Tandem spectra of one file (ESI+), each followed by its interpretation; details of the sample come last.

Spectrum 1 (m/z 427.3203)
391.3559 16
145.1010 19 C11H13+
135.1168 18 C10H15+
133.1015 17 C10H13+
123.1168 18 C9H15+
121.1011 28 C9H13+
119.0857 26 C9H11+
109.1012 28 C8H13+
107.0857 38 C8H11+
105.0703 20 C8H9+
95.0859 56 C7H11+
93.0701 42 C7H9+
83.0859 34 C6H11+
81.0703 100 C6H9+
69.0705 91 C5H9+
67.0548 24 C5H7+
57.0706 25 C4H9+
55.0550 34 C4H7+
-> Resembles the [M+H-H2O]+ spectrum of enoxolone (CC1(C(=O)O)CCC2(C)CCC3(C)C(=CC(=O)C4C5(C)CCC(O)C(C)(C)C5CCC43C)C2C1, m/z 453.3363); the precursor differs by -C2H2. (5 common, 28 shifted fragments) That gives C28H43O3+. The scaffold is a hypothesis. Observed at 8.4 min.

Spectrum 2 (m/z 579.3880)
186.0549 7
177.0545 100 C10H9O3+
149.0596 7 C9H9O2+
145.0283 49 C9H5O2+
117.0336 19 C8H5O+
89.0389 6 C7H5+
59.0498 6 C3H7O+
-> Ion C33H55O8+, likely [M+H]+ of C33H54O8; structure open. Estimated probability 0.98. Observed at 8.3 min.
Possible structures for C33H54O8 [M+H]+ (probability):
- COc1cc(C=CC(=O)OCCCCCCCCCCCCCCCCCCCC(=O)OCC(O)CO)ccc1O (in silico), p=0.20
- other, p=0.80

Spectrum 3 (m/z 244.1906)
226.1797 100 C13H24NO2+ (H2O lost)
209.1534 66 C13H21O2+ (H2O + NH3 lost)
181.1588 35 C12H21O+ (CH5NO2 lost)
173.1320 28 C13H17+ (H9NO3 lost)
163.1481 46 C12H19+ (CH7NO3 lost)
133.1012 41
121.1012 39 C9H13+
111.0804 28 C7H11O+
107.0857 41 C8H11+
97.1014 29 C7H13+
95.0858 53 C7H11+
93.0703 38 C7H9+
83.0860 56 C6H11+
81.0703 78 C6H9+
79.0546 27 C6H7+
69.0704 49 C5H9+
67.0548 49 C5H7+
55.0549 52 C4H7+
-> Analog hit: Brassylic acid | O=C(O)CCCCCCCCCCCC(=O)O | [M+H]+ | delta -0.9840 | +HN -O. (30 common, 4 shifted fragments) So [M+H]+ of C13H25NO3. Probably O replaced by NH (such as acid to amide); the site is not known. The formula is firmer than the structure. Observed at 8.3 min.

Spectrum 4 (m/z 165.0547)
147.0439 100 C9H7O2+ (H2O lost)
119.0492 35 C8H7O+ (CH2O2 lost)
91.0546 14 C7H7+ (C2H2O3 lost)
-> The ion is C9H9O3+. Estimated probability 1.00. Observed at 8.4 min.

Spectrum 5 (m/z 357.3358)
321.3140 28
303.3037 29 C22H39+ (3 H2O lost)
149.1322 28 C11H17+
135.1168 38 C10H15+
121.1012 40 C9H13+
109.1013 35 C8H13+
107.0858 33 C8H11+
97.1015 46 C7H13+
95.0859 74 C7H11+
93.0702 37 C7H9+
85.1016 38 C6H13+
83.0859 60 C6H11+
81.0704 71 C6H9+
71.0861 64 C5H11+
69.0704 95 C5H9+
67.0548 40 C5H7+
57.0706 100 C4H9+
55.0549 63 C4H7+
-> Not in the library, but it fragments like FA 22:1 offset by +18.0106 = +H2O. (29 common, 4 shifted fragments) That gives C22H45O3+. Suggests water added: a hydrated form, or a less dehydrated ion of the same compound. The scaffold is a hypothesis. Observed at 8.3 min.

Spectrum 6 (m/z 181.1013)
181.1009 49 precursor
179.0853 8
166.0776 100 C13H10+•
165.0697 41 C13H9+ (CH4 lost)
153.0698 6 C12H9+ (C2H4 lost)
141.0699 5 C11H9+ (C3H4 lost)
139.9879 5
116.9718 6
-> The ion is C14H13+. Estimated probability 1.00. Observed at 8.4 min.

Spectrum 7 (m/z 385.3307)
385.3297 67 precursor
349.3098 41 C23H41O2+ (2 H2O lost)
149.1324 37 C11H17+
135.1169 29 C10H15+
123.1171 31 C9H15+
121.1015 34 C9H13+
109.1015 52 C8H13+
107.0858 35 C8H11+
97.1015 29 C7H13+
97.0652 27 C6H9O+
95.0857 100 C7H11+
93.0703 30 C7H9+
83.0858 51 C6H11+
81.0703 88 C6H9+
69.0705 78 C5H9+
67.0547 60 C5H7+
57.0706 64 C4H9+
55.0549 50 C4H7+
-> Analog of FA 22:1; mass difference +46.0055, +CH2O2. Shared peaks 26, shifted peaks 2. That gives C23H44O4 ([M+H]+). The scaffold is a hypothesis. Observed at 8.3 min.

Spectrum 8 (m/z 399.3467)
399.3450 47 precursor
363.3253 70 C24H43O2+ (2 H2O lost)
149.1325 23 C11H17+
135.1166 29 C10H15+
121.1013 37 C9H13+
109.1014 39 C8H13+
107.0857 31 C8H11+
97.1015 31 C7H13+
95.0859 100 C7H11+
93.0703 40 C7H9+
85.1017 23
83.0860 59 C6H11+
81.0703 88 C6H9+
71.0861 41 C5H11+
69.0705 65 C5H9+
67.0549 66 C5H7+
57.0706 67 C4H9+
55.0549 44 C4H7+
-> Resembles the [M+H]+ spectrum of FA 18:1;O2 (m/z 315.2530); the precursor differs by +C6H12. (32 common, 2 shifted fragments) Ion C24H47O4+, neutral C24H46O4. Suggests C6H12 more (longer chain). The scaffold is a hypothesis. Observed at 8.5 min.

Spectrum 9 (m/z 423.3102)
367.2481 9 C21H35O5+ (C4H8 lost)
311.1854 8 C17H27O5+
293.1741 21 C17H25O4+
255.1219 19 C13H19O5+
237.1117 94 C13H17O4+
209.1170 100 C12H17O3+
191.1064 15 C12H15O2+
181.1221 8 C11H17O2+
153.0545 19 C8H9O3+
119.0855 7 C9H11+
111.0443 16 C6H7O2+
107.0857 8 C8H11+
95.0858 12 C7H11+
93.0701 7 C7H9+
81.0704 12 C6H9+
71.0861 11 C5H11+
69.0704 7 C5H9+
57.0706 22 C4H9+
-> The ion is C25H43O5+. Estimated probability 0.93. Observed at 8.4 min.

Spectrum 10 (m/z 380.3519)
321.3148 57 C22H41O+ (C2H5NO lost)
303.3041 32 C22H39+ (C2H7NO2 lost)
149.1323 26 C11H17+
135.1168 30 C10H15+
121.1012 30 C9H13+
109.1014 27 C8H13+
107.0858 32 C8H11+
97.1015 46 C7H13+
95.0858 46 C7H11+
93.0702 33 C7H9+
85.1016 46 C6H13+
83.0860 64 C6H11+
81.0703 52 C6H9+
71.0861 84 C5H11+
69.0705 87 C5H9+
67.0548 28 C5H7+
57.0706 100 C4H9+
55.0550 53 C4H7+
-> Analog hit: FA 22:1 amide | [M+H]+ | delta +42.0106 | +C2H2O. 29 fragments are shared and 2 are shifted. Ion C24H46NO2+, neutral C24H45NO2. Likely change: an acetyl group added. The formula is firmer than the structure. Observed at 8.3 min.

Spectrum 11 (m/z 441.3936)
441.3901 68 precursor
204.1827 33
192.1830 28
135.1167 30 C10H15+
133.1011 38 C10H13+
123.1170 33 C9H15+
121.1012 41 C9H13+
119.0856 32 C9H11+
109.1014 58 C8H13+
107.0858 50 C8H11+
95.0859 100 C7H11+
93.0702 36 C7H9+
83.0860 41 C6H11+
81.0704 71 C6H9+
69.0705 63 C5H9+
67.0548 35 C5H7+
57.0706 42 C4H9+
55.0550 37 C4H7+
-> C27H52O4, [M+H]+: MG 24:1 or an isomer (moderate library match). Observed at 8.5 min.

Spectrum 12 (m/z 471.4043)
435.3824 97 C28H51O3+ (2 H2O lost)
417.3717 41 C28H49O2+ (3 H2O lost)
287.2212 33 C16H31O4+
209.1898 38 C14H25O+
149.1325 27 C11H17+
148.0369 49
135.1168 53 C10H15+
121.1014 56 C9H13+
109.1015 56 C8H13+
107.0858 62 C8H11+
97.1016 42 C7H13+
95.0859 100 C7H11+
93.0702 53 C7H9+
83.0859 58 C6H11+
81.0704 93 C6H9+
69.0705 84 C5H9+
67.0548 52 C5H7+
55.0550 61 C4H7+
-> Formula C28H54O5 ([M+H]+), rings plus double bonds: 2. No structure assigned. Observed at 8.6 min.

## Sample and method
Instrument: Q Exactive Plus
Extract: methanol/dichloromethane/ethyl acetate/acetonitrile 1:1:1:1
Setting: city: Ladera Ranch
State: CA
Method: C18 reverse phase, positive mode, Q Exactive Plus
Material: backyard soil
Data set: Universtiy of Oklahoma USA soils 2019
